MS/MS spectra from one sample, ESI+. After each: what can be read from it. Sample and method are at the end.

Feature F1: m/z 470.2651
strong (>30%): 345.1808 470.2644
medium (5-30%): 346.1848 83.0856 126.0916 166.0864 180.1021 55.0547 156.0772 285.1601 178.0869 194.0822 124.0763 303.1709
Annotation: The ion is C26H36N3O5+. Possibly formed in the source. (p = 0.91). Retention 3.3 min.
Peak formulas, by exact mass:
  m/z 470.2644 C26H36N3O5+ (precursor)
  m/z 345.1808 C19H25N2O4+
  m/z 303.1709 C17H23N2O3+
  m/z 285.1601 C17H21N2O2+
  m/z 194.0822 C10H12NO3+
  m/z 180.1021 C10H14NO2+
  m/z 178.0869 C10H12NO2+
  m/z 166.0864 C9H12NO2+
  m/z 156.0772 C6H10N3O2+
  m/z 126.0916 C7H12NO+
  m/z 124.0763 C7H10NO+
  m/z 83.0856 C6H11+
  m/z 55.0547 C4H7+

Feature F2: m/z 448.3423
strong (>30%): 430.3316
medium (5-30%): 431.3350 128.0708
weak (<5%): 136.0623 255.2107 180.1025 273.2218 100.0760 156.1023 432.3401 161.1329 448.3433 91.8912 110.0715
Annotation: The ion is C27H46NO4+. Class: Steroids and steroid derivatives. (p = 1.00). Retention 3.5 min.
Peak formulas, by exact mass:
  m/z 448.3433 C27H46NO4+ (precursor)
  m/z 430.3316 C27H44NO3+ (loss of H2O)
  m/z 128.0708 C6H10NO2+

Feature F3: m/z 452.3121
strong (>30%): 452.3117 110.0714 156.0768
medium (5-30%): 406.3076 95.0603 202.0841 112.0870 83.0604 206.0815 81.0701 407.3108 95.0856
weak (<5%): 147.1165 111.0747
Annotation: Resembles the [M+H]+ spectrum of FA 18:2 amide of histidine (m/z 418.3064); the precursor differs by +H2O2. So [M+H]+ of C24H41N3O5. Likely change: two hydroxyls across a double bond. The link is tentative. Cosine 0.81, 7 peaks. Retention 3.5 min.
Peak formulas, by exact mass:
  m/z 452.3117 C24H42N3O5+ (precursor)
  m/z 406.3076 C23H40N3O3+ (loss of CH2O2)
  m/z 156.0768 C6H10N3O2+
  m/z 112.0870 C5H10N3+
  m/z 110.0714 C5H8N3+
  m/z 95.0856 C7H11+
  m/z 95.0603 C5H7N2+
  m/z 83.0604 C4H7N2+
  m/z 81.0701 C6H9+

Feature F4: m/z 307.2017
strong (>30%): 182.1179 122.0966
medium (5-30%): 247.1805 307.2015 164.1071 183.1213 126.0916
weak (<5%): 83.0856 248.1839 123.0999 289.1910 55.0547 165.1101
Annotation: Best ion formula, uncertain: C17H27N2O3+. (p = 0.51). Retention 3.7 min.
Peak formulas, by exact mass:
  m/z 307.2015 C17H27N2O3+ (precursor)
  m/z 247.1805 C15H23N2O+ (loss of C2H4O2)
  m/z 182.1179 C10H16NO2+
  m/z 164.1071 C10H14NO+
  m/z 126.0916 C7H12NO+
  m/z 122.0966 C8H12N+
  m/z 83.0856 C6H11+

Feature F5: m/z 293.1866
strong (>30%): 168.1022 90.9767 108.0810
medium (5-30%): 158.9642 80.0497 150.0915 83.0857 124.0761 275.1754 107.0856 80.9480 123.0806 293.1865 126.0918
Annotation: The ion is C16H25N2O3+. Possibly formed in the source. (p = 0.98). Retention 3.6 min.
Peak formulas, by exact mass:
  m/z 293.1865 C16H25N2O3+ (precursor)
  m/z 275.1754 C16H23N2O2+ (loss of H2O)
  m/z 168.1022 C9H14NO2+
  m/z 150.0915 C9H12NO+
  m/z 126.0918 C7H12NO+
  m/z 124.0761 C7H10NO+
  m/z 123.0806 C8H11O+
  m/z 108.0810 C7H10N+
  m/z 107.0856 C8H11+
  m/z 83.0857 C6H11+
  m/z 80.0497 C5H6N+

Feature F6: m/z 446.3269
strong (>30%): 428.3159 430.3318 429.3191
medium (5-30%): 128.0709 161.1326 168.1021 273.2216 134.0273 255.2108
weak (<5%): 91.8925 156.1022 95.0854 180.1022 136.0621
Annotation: The ion is C27H44NO4+. Class: Steroids and steroid derivatives. (p = 0.99). Retention 3.6 min.
Peak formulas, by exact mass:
  m/z 428.3159 C27H42NO3+ (loss of H2O)
  m/z 273.2216 C19H29O+
  m/z 255.2108 C19H27+
  m/z 180.1022 C10H14NO2+
  m/z 168.1021 C9H14NO2+
  m/z 161.1326 C12H17+
  m/z 156.1022 C8H14NO2+
  m/z 128.0709 C6H10NO2+
  m/z 95.0854 C7H11+

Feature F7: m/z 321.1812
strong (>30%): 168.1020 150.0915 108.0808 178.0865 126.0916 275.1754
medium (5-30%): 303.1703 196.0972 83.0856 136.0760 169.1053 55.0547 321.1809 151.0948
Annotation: Likely formula C17H24N2O4 ([M+H]+, ion C17H25N2O4+). (p = 0.92). Retention 3.3 min.
Peak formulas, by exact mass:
  m/z 321.1809 C17H25N2O4+ (precursor)
  m/z 303.1703 C17H23N2O3+ (loss of H2O)
  m/z 275.1754 C16H23N2O2+ (loss of CH2O2)
  m/z 196.0972 C10H14NO3+
  m/z 178.0865 C10H12NO2+
  m/z 168.1020 C9H14NO2+
  m/z 150.0915 C9H12NO+
  m/z 136.0760 C8H10NO+
  m/z 126.0916 C7H12NO+
  m/z 108.0808 C7H10N+
  m/z 83.0856 C6H11+
  m/z 55.0547 C4H7+

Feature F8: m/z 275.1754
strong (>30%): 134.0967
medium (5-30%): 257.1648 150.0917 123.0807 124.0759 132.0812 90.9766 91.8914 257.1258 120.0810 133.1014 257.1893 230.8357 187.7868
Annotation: The ion is C16H23N2O2+. (p = 0.99). Retention 3.4 min.
Peak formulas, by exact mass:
  m/z 257.1648 C16H21N2O+ (loss of H2O)
  m/z 150.0917 C9H12NO+
  m/z 134.0967 C9H12N+
  m/z 133.1014 C10H13+
  m/z 132.0812 C9H10N+
  m/z 124.0759 C7H10NO+
  m/z 123.0807 C8H11O+
  m/z 120.0810 C8H10N+

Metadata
Organism: Homo sapiens
MS platform: Q Exactive
Preparation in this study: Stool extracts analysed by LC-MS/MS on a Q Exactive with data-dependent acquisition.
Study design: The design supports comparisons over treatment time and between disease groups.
Clinical group: ulcerative colitis
Time: week 2
Material: feces
Study: Untargeted Metabolomics Samples UCSD
